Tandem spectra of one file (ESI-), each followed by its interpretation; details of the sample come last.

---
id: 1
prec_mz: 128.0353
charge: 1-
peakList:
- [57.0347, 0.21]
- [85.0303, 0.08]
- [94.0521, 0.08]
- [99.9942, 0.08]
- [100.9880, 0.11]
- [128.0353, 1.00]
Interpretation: The ion is C5H6NO3-. (p = 1.00). Retention 4.4 min. Collision energy 20.
Peaks:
  57.0347 C3H5O- (loss of C2HNO2)
  85.0303 C4H5O2- (loss of HNCO)
  128.0353 C5H6NO3- precursor

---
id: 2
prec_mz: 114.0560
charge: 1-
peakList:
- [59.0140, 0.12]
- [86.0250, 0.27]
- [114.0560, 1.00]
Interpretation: Likely formula C5H9NO2 ([M-H]-, ion C5H8NO2-). (p = 0.95). Retention 4.4 min. Collision energy 40.
Peaks:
  59.0140 C2H3O2- (loss of C3H5N)
  86.0250 C3H4NO2- (loss of C2H4)
  114.0560 C5H8NO2- precursor

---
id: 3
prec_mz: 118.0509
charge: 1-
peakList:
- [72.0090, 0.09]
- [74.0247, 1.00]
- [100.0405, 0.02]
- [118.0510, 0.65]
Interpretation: [M-H]- of C4H9NO3: threonine, CC(O)C(N)C(=O)O. Likely class: Carboxylic acids and derivatives. (p = 0.92). Retention 4.3 min. Collision energy 25.
Peaks:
  72.0090 C2H2NO2- (loss of C2H6O)
  74.0247 C2H4NO2- glycinate
  118.0510 C4H8NO3- precursor
Structure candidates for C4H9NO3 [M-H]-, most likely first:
  92% threonine, CC(O)C(N)C(=O)O
  8% other

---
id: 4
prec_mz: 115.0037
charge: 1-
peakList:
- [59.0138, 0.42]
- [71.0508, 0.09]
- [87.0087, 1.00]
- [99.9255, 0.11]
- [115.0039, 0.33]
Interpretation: Likely formula C4H4O4 ([M-H]-, ion C4H3O4-). (p = 0.96). Retention 4.3 min. Collision energy 10.
Peaks:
  59.0138 C2H3O2- (loss of C2O2)
  87.0087 C3H3O3- (loss of CO)
  115.0039 C4H3O4- precursor
Structure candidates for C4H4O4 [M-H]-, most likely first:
  7% 2-formyloxyprop-2-enoic acid, C=C(OC=O)C(=O)O
  7% 3,3-dihydroxyfuran-2-one, O=C1OC=CC1(O)O
  4% Formylpyruvate, O=CCC(=O)C(=O)O
  82% other

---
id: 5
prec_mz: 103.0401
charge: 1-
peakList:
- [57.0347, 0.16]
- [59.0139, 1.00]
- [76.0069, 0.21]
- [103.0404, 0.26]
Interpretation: The ion is C4H7O3-. (p = 1.00). Retention 4.3 min. Collision energy 40.
Peaks:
  57.0347 C3H5O- (loss of CH2O2)
  59.0139 C2H3O2- (loss of C2H4O)
  103.0404 C4H7O3- precursor

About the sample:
Acquired on: Thermo Orbitrap Exploris 120
Preparation in this study: Colon (25 mg) homogenised in cold 80% methanol, dried, reconstituted; HILIC ( Premier ZHILIC) on Orbitrap Exploris 120, negative ESI, m/z 70-1050, pooled QC runs.
Run type: pooled QC
Sample: chromatography: HILIC; Premier ZHILIC column (2.1 × 100 mm, 1.7 μm); material: Colon
Data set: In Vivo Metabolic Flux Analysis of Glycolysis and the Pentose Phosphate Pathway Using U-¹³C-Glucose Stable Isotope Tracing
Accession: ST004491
